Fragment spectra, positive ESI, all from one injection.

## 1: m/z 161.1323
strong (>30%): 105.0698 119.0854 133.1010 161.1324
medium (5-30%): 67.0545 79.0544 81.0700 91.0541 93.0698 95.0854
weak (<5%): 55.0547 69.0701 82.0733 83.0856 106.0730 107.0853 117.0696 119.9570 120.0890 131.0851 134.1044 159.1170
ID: Composition C12H17+; not identified further. (p = 0.99). It comes off at 5.1 min.
Fragment ions: 161.1324 C12H17+ precursor | 133.1010 C10H13+ (loss of C2H4) | 119.0854 C9H11+ (loss of C3H6) | 107.0853 C8H11+ (loss of C4H6) | 105.0698 C8H9+ (loss of C4H8) | 95.0854 C7H11+ (loss of C5H6) | 93.0698 C7H9+ (loss of C5H8) | 91.0541 C7H7+ (loss of C5H10) | 81.0700 C6H9+ (loss of C6H8) | 79.0544 C6H7+ (loss of C6H10) | 69.0701 C5H9+ (loss of C7H8) | 67.0545 C5H7+ (loss of C7H10) | 55.0547 C4H7+ (loss of C8H10)

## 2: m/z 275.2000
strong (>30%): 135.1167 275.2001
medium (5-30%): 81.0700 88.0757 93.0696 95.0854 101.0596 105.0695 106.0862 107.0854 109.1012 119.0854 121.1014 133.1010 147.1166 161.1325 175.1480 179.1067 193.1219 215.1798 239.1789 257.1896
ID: Composition C18H27O2+; not identified further. (p = 1.00). It comes off at 5.1 min.
Fragment ions: 275.2001 C18H27O2+ precursor | 257.1896 C18H25O+ (loss of H2O) | 239.1789 C18H23+ (loss of 2 H2O) | 215.1798 C16H23+ (loss of C2H4O2) | 193.1219 C12H17O2+ (loss of C6H10) | 179.1067 C11H15O2+ (loss of C7H12) | 175.1480 C13H19+ (loss of C5H8O2) | 161.1325 C12H17+ (loss of C6H10O2) | 147.1166 C11H15+ (loss of C7H12O2) | 135.1167 C10H15+ (loss of C8H12O2) | 133.1010 C10H13+ (loss of C8H14O2) | 121.1014 C9H13+ (loss of C9H14O2) | 119.0854 C9H11+ (loss of C9H16O2) | 109.1012 C8H13+ (loss of C10H14O2) | 107.0854 C8H11+ (loss of C10H16O2) | 105.0695 C8H9+ (loss of C10H18O2) | 101.0596 C5H9O2+ (loss of C13H18) | 95.0854 C7H11+ (loss of C11H16O2) | 93.0696 C7H9+ (loss of C11H18O2) | 81.0700 C6H9+ (loss of C12H18O2)

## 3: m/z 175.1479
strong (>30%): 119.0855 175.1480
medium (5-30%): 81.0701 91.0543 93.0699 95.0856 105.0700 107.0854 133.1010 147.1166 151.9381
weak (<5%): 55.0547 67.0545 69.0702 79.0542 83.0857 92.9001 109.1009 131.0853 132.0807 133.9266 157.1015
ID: Composition C13H19+; not identified further. (p = 1.00). It comes off at 5.1 min.
Fragment ions: 175.1480 C13H19+ precursor | 147.1166 C11H15+ (loss of C2H4) | 133.1010 C10H13+ (loss of C3H6) | 131.0853 C10H11+ (loss of C3H8) | 119.0855 C9H11+ (loss of C4H8) | 109.1009 C8H13+ (loss of C5H6) | 107.0854 C8H11+ (loss of C5H8) | 105.0700 C8H9+ (loss of C5H10) | 95.0856 C7H11+ (loss of C6H8) | 93.0699 C7H9+ (loss of C6H10) | 91.0543 C7H7+ (loss of C6H12) | 83.0857 C6H11+ (loss of C7H8) | 81.0701 C6H9+ (loss of C7H10) | 79.0542 C6H7+ (loss of C7H12) | 69.0702 C5H9+ (loss of C8H10) | 67.0545 C5H7+ (loss of C8H12) | 55.0547 C4H7+ (loss of C9H12)

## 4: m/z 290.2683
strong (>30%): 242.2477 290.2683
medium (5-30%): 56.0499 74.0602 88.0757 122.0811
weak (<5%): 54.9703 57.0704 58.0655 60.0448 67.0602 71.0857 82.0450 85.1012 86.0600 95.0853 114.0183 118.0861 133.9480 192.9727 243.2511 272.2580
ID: Composition C16H36NO3+; not identified further. Likely class: Organonitrogen compounds. (p = 0.99). It comes off at 5.1 min.
Fragment ions: 290.2683 C16H36NO3+ precursor | 242.2477 C15H32NO+ (loss of CH4O2) | 122.0811 C4H12NO3+ (loss of C12H24) | 118.0861 C5H12NO2+ (loss of C11H24O) | 88.0757 C4H10NO+ | 74.0602 C3H8NO+ | 58.0655 C3H8N+ | 57.0704 C4H9+ | 56.0499 C3H6N+

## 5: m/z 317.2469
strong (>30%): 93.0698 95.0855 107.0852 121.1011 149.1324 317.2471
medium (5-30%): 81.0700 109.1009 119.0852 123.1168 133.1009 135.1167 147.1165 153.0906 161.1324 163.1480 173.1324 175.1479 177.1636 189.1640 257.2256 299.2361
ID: Composition C21H33O2+; not identified further. (p = 1.00). It comes off at 5.3 min.
Fragment ions: 317.2471 C21H33O2+ precursor | 299.2361 C21H31O+ (loss of H2O) | 257.2256 C19H29+ (loss of C2H4O2) | 189.1640 C14H21+ (loss of C7H12O2) | 177.1636 C13H21+ (loss of C8H12O2) | 175.1479 C13H19+ (loss of C8H14O2) | 173.1324 C13H17+ (loss of C8H16O2) | 163.1480 C12H19+ (loss of C9H14O2) | 161.1324 C12H17+ (loss of C9H16O2) | 153.0906 C9H13O2+ (loss of C12H20) | 149.1324 C11H17+ (loss of C10H16O2) | 147.1165 C11H15+ (loss of C10H18O2) | 135.1167 C10H15+ (loss of C11H18O2) | 133.1009 C10H13+ (loss of C11H20O2) | 123.1168 C9H15+ (loss of C12H18O2) | 121.1011 C9H13+ (loss of C12H20O2) | 119.0852 C9H11+ (loss of C12H22O2) | 109.1009 C8H13+ | 107.0852 C8H11+ | 95.0855 C7H11+ | 93.0698 C7H9+ | 81.0700 C6H9+

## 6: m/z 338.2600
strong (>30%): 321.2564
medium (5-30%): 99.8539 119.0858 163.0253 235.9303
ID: Unassigned. It comes off at 5.3 min.

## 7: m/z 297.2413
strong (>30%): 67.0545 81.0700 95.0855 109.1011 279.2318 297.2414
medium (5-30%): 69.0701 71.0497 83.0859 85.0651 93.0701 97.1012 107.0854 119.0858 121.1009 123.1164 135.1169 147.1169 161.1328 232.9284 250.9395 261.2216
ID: Composition C18H33O3+; not identified further. (p = 1.00). It comes off at 5.3 min.
Fragment ions: 297.2414 C18H33O3+ precursor | 279.2318 C18H31O2+ (loss of H2O) | 261.2216 C18H29O+ (loss of 2 H2O) | 161.1328 C12H17+ (loss of C6H16O3) | 147.1169 C11H15+ (loss of C7H18O3) | 135.1169 C10H15+ (loss of C8H18O3) | 123.1164 C9H15+ (loss of C9H18O3) | 121.1009 C9H13+ (loss of C9H20O3) | 119.0858 C9H11+ (loss of C9H22O3) | 109.1011 C8H13+ (loss of C10H20O3) | 107.0854 C8H11+ (loss of C10H22O3) | 97.1012 C7H13+ | 95.0855 C7H11+ | 93.0701 C7H9+ | 85.0651 C5H9O+ | 83.0859 C6H11+ | 81.0700 C6H9+ | 71.0497 C4H7O+ | 69.0701 C5H9+ | 67.0545 C5H7+

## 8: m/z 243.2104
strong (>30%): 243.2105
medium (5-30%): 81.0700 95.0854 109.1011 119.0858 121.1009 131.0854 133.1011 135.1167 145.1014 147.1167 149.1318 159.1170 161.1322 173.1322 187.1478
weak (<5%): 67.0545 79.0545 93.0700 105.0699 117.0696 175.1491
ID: Composition C18H27+; not identified further. (p = 1.00). It comes off at 5.3 min.
Fragment ions: 243.2105 C18H27+ precursor | 187.1478 C14H19+ (loss of C4H8) | 173.1322 C13H17+ (loss of C5H10) | 161.1322 C12H17+ (loss of C6H10) | 159.1170 C12H15+ (loss of C6H12) | 149.1318 C11H17+ (loss of C7H10) | 147.1167 C11H15+ (loss of C7H12) | 145.1014 C11H13+ (loss of C7H14) | 135.1167 C10H15+ (loss of C8H12) | 133.1011 C10H13+ (loss of C8H14) | 131.0854 C10H11+ (loss of C8H16) | 121.1009 C9H13+ (loss of C9H14) | 119.0858 C9H11+ (loss of C9H16) | 117.0696 C9H9+ (loss of C9H18) | 109.1011 C8H13+ (loss of C10H14) | 105.0699 C8H9+ (loss of C10H18) | 95.0854 C7H11+ (loss of C11H16) | 93.0700 C7H9+ (loss of C11H18) | 81.0700 C6H9+ (loss of C12H18) | 79.0545 C6H7+ (loss of C12H20) | 67.0545 C5H7+ (loss of C13H20)

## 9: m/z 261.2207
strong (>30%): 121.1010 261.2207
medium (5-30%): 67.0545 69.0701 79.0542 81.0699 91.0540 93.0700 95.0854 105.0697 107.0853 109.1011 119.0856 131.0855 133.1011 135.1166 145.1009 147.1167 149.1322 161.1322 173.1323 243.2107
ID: Composition C18H29O+; not identified further. (p = 1.00). It comes off at 5.3 min.
Fragment ions: 261.2207 C18H29O+ precursor | 243.2107 C18H27+ (loss of H2O) | 173.1323 C13H17+ (loss of C5H12O) | 161.1322 C12H17+ (loss of C6H12O) | 149.1322 C11H17+ (loss of C7H12O) | 147.1167 C11H15+ (loss of C7H14O) | 145.1009 C11H13+ (loss of C7H16O) | 135.1166 C10H15+ (loss of C8H14O) | 133.1011 C10H13+ (loss of C8H16O) | 131.0855 C10H11+ (loss of C8H18O) | 121.1010 C9H13+ (loss of C9H16O) | 119.0856 C9H11+ (loss of C9H18O) | 109.1011 C8H13+ (loss of C10H16O) | 107.0853 C8H11+ (loss of C10H18O) | 105.0697 C8H9+ (loss of C10H20O) | 95.0854 C7H11+ (loss of C11H18O) | 93.0700 C7H9+ (loss of C11H20O) | 91.0540 C7H7+ (loss of C11H22O) | 81.0699 C6H9+ (loss of C12H20O) | 79.0542 C6H7+ (loss of C12H22O) | 69.0701 C5H9+ (loss of C13H20O) | 67.0545 C5H7+ (loss of C13H22O)

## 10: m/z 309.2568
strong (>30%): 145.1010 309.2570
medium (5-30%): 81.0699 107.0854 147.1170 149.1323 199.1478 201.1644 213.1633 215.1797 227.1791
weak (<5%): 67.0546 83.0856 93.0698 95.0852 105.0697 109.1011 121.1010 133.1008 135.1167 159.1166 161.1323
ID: Composition C23H33+; not identified further. May be an in-source fragment. (p = 0.96). It comes off at 5.4 min.
Fragment ions: 309.2570 C23H33+ precursor | 227.1791 C17H23+ (loss of C6H10) | 215.1797 C16H23+ (loss of C7H10) | 213.1633 C16H21+ (loss of C7H12) | 201.1644 C15H21+ (loss of C8H12) | 199.1478 C15H19+ (loss of C8H14) | 161.1323 C12H17+ (loss of C11H16) | 159.1166 C12H15+ (loss of C11H18) | 149.1323 C11H17+ (loss of C12H16) | 147.1170 C11H15+ (loss of C12H18) | 145.1010 C11H13+ (loss of C12H20) | 121.1010 C9H13+ (loss of C14H20) | 109.1011 C8H13+ | 107.0854 C8H11+ | 105.0697 C8H9+ | 95.0852 C7H11+ | 93.0698 C7H9+ | 81.0699 C6H9+ | 67.0546 C5H7+

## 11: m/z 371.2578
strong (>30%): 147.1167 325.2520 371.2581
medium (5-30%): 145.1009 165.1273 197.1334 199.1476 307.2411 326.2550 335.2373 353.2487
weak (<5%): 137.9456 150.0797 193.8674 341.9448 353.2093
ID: Composition C24H35O3+; not identified further. (p = 1.00). It comes off at 5.5 min.
Fragment ions: 371.2581 C24H35O3+ precursor | 353.2487 C24H33O2+ (loss of H2O) | 335.2373 C24H31O+ (loss of 2 H2O) | 325.2520 C23H33O+ (loss of CH2O2) | 307.2411 C23H31+ (loss of CH2O2 + H2O) | 199.1476 C15H19+ (loss of C9H16O3) | 165.1273 C11H17O+ | 147.1167 C11H15+ | 145.1009 C11H13+

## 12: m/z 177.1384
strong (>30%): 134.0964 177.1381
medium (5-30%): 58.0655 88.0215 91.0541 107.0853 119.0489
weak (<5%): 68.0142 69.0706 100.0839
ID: Composition C11H17N2+; not identified further. (p = 1.00). It comes off at 5.5 min.
Fragment ions: 177.1381 C11H17N2+ precursor | 134.0964 C9H12N+ (loss of C2H5N) | 107.0853 C8H11+ (loss of C3H6N2) | 91.0541 C7H7+ (loss of C4H10N2) | 69.0706 C5H9+ (loss of C6H8N2) | 58.0655 C3H8N+ (loss of C8H9N)
Structure candidates for C11H16N2 [M+H]+, most likely first: 1-methyl-3-phenylpiperazine, CN1CCNC(c2ccccc2)C1 0.15 | 1-(3-Methylphenyl)piperazine, Cc1cccc(N2CCNCC2)c1 0.10 | 1-(4-methylphenyl)piperazine, Cc1ccc(N2CCNCC2)cc1 0.03 | something else 0.72

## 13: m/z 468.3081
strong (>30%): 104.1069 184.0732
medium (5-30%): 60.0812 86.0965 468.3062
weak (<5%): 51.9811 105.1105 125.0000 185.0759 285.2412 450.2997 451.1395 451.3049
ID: Level 3: LPC 14:0 | C22H46NO7P | [M+H]+. It comes off at 5.6 min.
Fragment ions: 468.3062 C22H47NO7P+ precursor | 184.0732 C5H15NO4P+ | 125.0000 C2H6O4P+ | 104.1069 C5H14NO+ | 86.0965 C5H12N+ | 60.0812 C3H10N+

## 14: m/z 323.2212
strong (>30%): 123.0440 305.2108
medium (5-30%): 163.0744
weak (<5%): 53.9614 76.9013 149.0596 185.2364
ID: C19H31O4+; most likely C19H30O4 as [M+H]+. No structure assigned. (p = 0.94). It comes off at 5.7 min.
Fragment ions: 305.2108 C19H29O3+ (loss of H2O) | 163.0744 C10H11O2+ (loss of C9H20O2) | 149.0596 C9H9O2+ (loss of C10H22O2) | 123.0440 C7H7O2+
Structure candidates for C19H30O4 [M+H]+, most likely first: O=C(O)CCCCCCCCCCCCc1cc(O)cc(O)c1 (in silico) 0.17 | something else 0.83

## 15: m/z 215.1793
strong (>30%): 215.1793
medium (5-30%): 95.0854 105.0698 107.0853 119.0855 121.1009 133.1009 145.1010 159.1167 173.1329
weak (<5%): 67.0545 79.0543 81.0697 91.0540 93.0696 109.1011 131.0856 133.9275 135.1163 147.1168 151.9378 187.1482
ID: Composition C16H23+; not identified further. (p = 1.00). It comes off at 5.7 min.
Fragment ions: 215.1793 C16H23+ precursor | 187.1482 C14H19+ (loss of C2H4) | 173.1329 C13H17+ (loss of C3H6) | 159.1167 C12H15+ (loss of C4H8) | 147.1168 C11H15+ (loss of C5H8) | 145.1010 C11H13+ (loss of C5H10) | 135.1163 C10H15+ (loss of C6H8) | 133.1009 C10H13+ (loss of C6H10) | 131.0856 C10H11+ (loss of C6H12) | 121.1009 C9H13+ (loss of C7H10) | 119.0855 C9H11+ (loss of C7H12) | 109.1011 C8H13+ (loss of C8H10) | 107.0853 C8H11+ (loss of C8H12) | 105.0698 C8H9+ (loss of C8H14) | 95.0854 C7H11+ (loss of C9H12) | 93.0696 C7H9+ (loss of C9H14) | 91.0540 C7H7+ (loss of C9H16) | 81.0697 C6H9+ (loss of C10H14) | 79.0543 C6H7+ (loss of C10H16) | 67.0545 C5H7+ (loss of C11H16)

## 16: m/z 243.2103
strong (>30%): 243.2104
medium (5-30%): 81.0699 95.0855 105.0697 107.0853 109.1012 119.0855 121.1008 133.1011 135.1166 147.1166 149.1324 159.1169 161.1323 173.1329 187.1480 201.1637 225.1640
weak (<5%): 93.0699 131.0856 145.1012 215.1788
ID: Composition C18H27+; not identified further. (p = 1.00). It comes off at 5.7 min.
Fragment ions: 243.2104 C18H27+ precursor | 215.1788 C16H23+ (loss of C2H4) | 201.1637 C15H21+ (loss of C3H6) | 187.1480 C14H19+ (loss of C4H8) | 173.1329 C13H17+ (loss of C5H10) | 161.1323 C12H17+ (loss of C6H10) | 159.1169 C12H15+ (loss of C6H12) | 149.1324 C11H17+ (loss of C7H10) | 147.1166 C11H15+ (loss of C7H12) | 145.1012 C11H13+ (loss of C7H14) | 135.1166 C10H15+ (loss of C8H12) | 133.1011 C10H13+ (loss of C8H14) | 131.0856 C10H11+ (loss of C8H16) | 121.1008 C9H13+ (loss of C9H14) | 119.0855 C9H11+ (loss of C9H16) | 109.1012 C8H13+ (loss of C10H14) | 107.0853 C8H11+ (loss of C10H16) | 105.0697 C8H9+ (loss of C10H18) | 95.0855 C7H11+ (loss of C11H16) | 93.0699 C7H9+ (loss of C11H18) | 81.0699 C6H9+ (loss of C12H18)

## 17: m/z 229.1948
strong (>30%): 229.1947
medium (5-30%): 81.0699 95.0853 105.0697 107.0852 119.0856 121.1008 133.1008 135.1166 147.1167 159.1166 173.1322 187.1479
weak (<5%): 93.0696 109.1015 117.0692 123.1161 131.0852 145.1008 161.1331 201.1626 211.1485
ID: Composition C17H25+; not identified further. (p = 0.99). It comes off at 5.8 min.
Fragment ions: 229.1947 C17H25+ precursor | 201.1626 C15H21+ (loss of C2H4) | 187.1479 C14H19+ (loss of C3H6) | 173.1322 C13H17+ (loss of C4H8) | 161.1331 C12H17+ (loss of C5H8) | 159.1166 C12H15+ (loss of C5H10) | 147.1167 C11H15+ (loss of C6H10) | 145.1008 C11H13+ (loss of C6H12) | 135.1166 C10H15+ (loss of C7H10) | 133.1008 C10H13+ (loss of C7H12) | 131.0852 C10H11+ (loss of C7H14) | 123.1161 C9H15+ (loss of C8H10) | 121.1008 C9H13+ (loss of C8H12) | 119.0856 C9H11+ (loss of C8H14) | 117.0692 C9H9+ (loss of C8H16) | 109.1015 C8H13+ (loss of C9H12) | 107.0852 C8H11+ (loss of C9H14) | 105.0697 C8H9+ (loss of C9H16) | 95.0853 C7H11+ (loss of C10H14) | 93.0696 C7H9+ (loss of C10H16) | 81.0699 C6H9+ (loss of C11H16)

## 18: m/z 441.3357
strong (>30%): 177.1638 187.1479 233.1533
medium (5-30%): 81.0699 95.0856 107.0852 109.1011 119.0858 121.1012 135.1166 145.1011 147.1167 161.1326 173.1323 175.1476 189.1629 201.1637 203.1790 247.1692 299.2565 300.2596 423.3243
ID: Composition C29H45O3+; not identified further. (p = 1.00). It comes off at 5.8 min.
Fragment ions: 423.3243 C29H43O2+ (loss of H2O) | 299.2565 C18H35O3+ (loss of C11H10) | 247.1692 C16H23O2+ (loss of C13H22O) | 233.1533 C15H21O2+ | 203.1790 C15H23+ | 201.1637 C15H21+ | 189.1629 C14H21+ | 187.1479 C14H19+ | 177.1638 C13H21+ | 175.1476 C13H19+ | 173.1323 C13H17+ | 161.1326 C12H17+ | 147.1167 C11H15+ | 145.1011 C11H13+ | 135.1166 C10H15+ | 121.1012 C9H13+ | 119.0858 C9H11+ | 109.1011 C8H13+ | 107.0852 C8H11+ | 95.0856 C7H11+ | 81.0699 C6H9+

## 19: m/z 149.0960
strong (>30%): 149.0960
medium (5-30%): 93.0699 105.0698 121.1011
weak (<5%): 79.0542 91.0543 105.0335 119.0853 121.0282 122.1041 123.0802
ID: Composition C10H13O+; not identified further. (p = 1.00). It comes off at 5.8 min.
Fragment ions: 149.0960 C10H13O+ precursor | 123.0802 C8H11O+ (loss of C2H2) | 121.1011 C9H13+ (loss of CO) | 119.0853 C9H11+ (loss of CH2O) | 105.0698 C8H9+ (loss of C2H4O) | 105.0335 C7H5O+ (loss of C3H8) | 93.0699 C7H9+ (loss of C3H4O) | 91.0543 C7H7+ (loss of C3H6O) | 79.0542 C6H7+ (loss of C4H6O)

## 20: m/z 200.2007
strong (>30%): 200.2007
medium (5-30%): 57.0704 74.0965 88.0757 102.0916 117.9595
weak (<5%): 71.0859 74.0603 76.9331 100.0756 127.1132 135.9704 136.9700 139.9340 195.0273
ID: C12H26NO+; most likely C12H25NO as [M+H]+. No structure assigned. (p = 0.99). It comes off at 6.0 min.
Fragment ions: 200.2007 C12H26NO+ precursor | 102.0916 C5H12NO+ (loss of C7H14) | 100.0756 C5H10NO+ (loss of C7H16) | 88.0757 C4H10NO+ (loss of C8H16) | 74.0965 C4H12N+ (loss of C8H14O) | 74.0603 C3H8NO+ (loss of C9H18) | 71.0859 C5H11+ (loss of C7H15NO) | 57.0704 C4H9+ (loss of C8H17NO)
Structure candidates for C12H25NO [M+H]+, most likely first: N,N-diethyloctanamide, CCCCCCCC(=O)N(CC)CC 0.09 | Dodecanamide, CCCCCCCCCCCC(N)=O 0.07 | something else 0.84

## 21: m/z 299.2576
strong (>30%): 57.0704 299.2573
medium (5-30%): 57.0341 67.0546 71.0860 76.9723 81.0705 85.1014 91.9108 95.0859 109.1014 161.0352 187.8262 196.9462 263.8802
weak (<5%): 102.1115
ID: Composition C18H35O3+; not identified further. (p = 1.00). It comes off at 6.1 min.
Fragment ions: 299.2573 C18H35O3+ precursor | 109.1014 C8H13+ (loss of C10H22O3) | 95.0859 C7H11+ | 85.1014 C6H13+ | 81.0705 C6H9+ | 71.0860 C5H11+ | 67.0546 C5H7+ | 57.0704 C4H9+ | 57.0341 C3H5O+

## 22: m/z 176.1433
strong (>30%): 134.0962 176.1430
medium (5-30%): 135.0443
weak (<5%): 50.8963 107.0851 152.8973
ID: Composition C12H18N+; not identified further. (p = 0.98). It comes off at 6.1 min.
Fragment ions: 176.1430 C12H18N+ precursor | 134.0962 C9H12N+ (loss of C3H6) | 107.0851 C8H11+ (loss of C4H7N)

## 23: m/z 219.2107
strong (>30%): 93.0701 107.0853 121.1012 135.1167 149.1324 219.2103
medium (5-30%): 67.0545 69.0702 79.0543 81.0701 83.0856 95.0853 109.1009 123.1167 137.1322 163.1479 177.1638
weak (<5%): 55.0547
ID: Composition C16H27+; not identified further. (p = 1.00). It comes off at 6.2 min.
Fragment ions: 219.2103 C16H27+ precursor | 177.1638 C13H21+ (loss of C3H6) | 163.1479 C12H19+ (loss of C4H8) | 149.1324 C11H17+ (loss of C5H10) | 137.1322 C10H17+ (loss of C6H10) | 135.1167 C10H15+ (loss of C6H12) | 123.1167 C9H15+ (loss of C7H12) | 121.1012 C9H13+ (loss of C7H14) | 109.1009 C8H13+ (loss of C8H14) | 107.0853 C8H11+ (loss of C8H16) | 95.0853 C7H11+ (loss of C9H16) | 93.0701 C7H9+ (loss of C9H18) | 83.0856 C6H11+ (loss of C10H16) | 81.0701 C6H9+ (loss of C10H18) | 79.0543 C6H7+ (loss of C10H20) | 69.0702 C5H9+ (loss of C11H18) | 67.0545 C5H7+ (loss of C11H20) | 55.0547 C4H7+ (loss of C12H20)

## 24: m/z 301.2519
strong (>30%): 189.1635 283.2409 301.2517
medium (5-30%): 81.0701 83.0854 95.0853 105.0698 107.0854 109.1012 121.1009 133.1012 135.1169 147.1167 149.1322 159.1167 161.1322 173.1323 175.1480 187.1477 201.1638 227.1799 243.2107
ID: Composition C21H33O+; not identified further. Likely class: Steroids and steroid derivatives. (p = 1.00). It comes off at 6.2 min.
Fragment ions: 301.2517 C21H33O+ precursor | 283.2409 C21H31+ (loss of H2O) | 243.2107 C18H27+ (loss of C3H6O) | 227.1799 C17H23+ (loss of C4H10O) | 201.1638 C15H21+ (loss of C6H12O) | 189.1635 C14H21+ (loss of C7H12O) | 187.1477 C14H19+ (loss of C7H14O) | 175.1480 C13H19+ (loss of C8H14O) | 173.1323 C13H17+ (loss of C8H16O) | 161.1322 C12H17+ (loss of C9H16O) | 159.1167 C12H15+ (loss of C9H18O) | 149.1322 C11H17+ (loss of C10H16O) | 147.1167 C11H15+ (loss of C10H18O) | 135.1169 C10H15+ (loss of C11H18O) | 133.1012 C10H13+ (loss of C11H20O) | 121.1009 C9H13+ (loss of C12H20O) | 109.1012 C8H13+ (loss of C13H20O) | 107.0854 C8H11+ (loss of C13H22O) | 105.0698 C8H9+ (loss of C13H24O) | 95.0853 C7H11+ | 83.0854 C6H11+ | 81.0701 C6H9+

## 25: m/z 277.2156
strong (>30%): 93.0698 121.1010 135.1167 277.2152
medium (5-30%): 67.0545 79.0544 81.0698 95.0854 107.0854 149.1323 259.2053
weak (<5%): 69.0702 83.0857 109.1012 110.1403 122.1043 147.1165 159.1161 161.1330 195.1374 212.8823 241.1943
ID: Composition C18H29O2+; not identified further. Likely class: Fatty Acyls. (p = 1.00). It comes off at 6.2 min.
Fragment ions: 277.2152 C18H29O2+ precursor | 259.2053 C18H27O+ (loss of H2O) | 241.1943 C18H25+ (loss of 2 H2O) | 195.1374 C12H19O2+ (loss of C6H10) | 149.1323 C11H17+ (loss of C7H12O2) | 135.1167 C10H15+ (loss of C8H14O2) | 121.1010 C9H13+ (loss of C9H16O2) | 109.1012 C8H13+ (loss of C10H16O2) | 107.0854 C8H11+ (loss of C10H18O2) | 95.0854 C7H11+ (loss of C11H18O2) | 93.0698 C7H9+ (loss of C11H20O2) | 81.0698 C6H9+ (loss of C12H20O2) | 79.0544 C6H7+ (loss of C12H22O2) | 69.0702 C5H9+ | 67.0545 C5H7+

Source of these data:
Sample origin: Rattus
Mass spectrometer: Q Exactive
Preparation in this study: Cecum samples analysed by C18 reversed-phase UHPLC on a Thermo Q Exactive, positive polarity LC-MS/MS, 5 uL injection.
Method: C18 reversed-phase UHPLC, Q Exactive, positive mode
Material: cecum
Dataset: SEED - Rat Cecum
Accession: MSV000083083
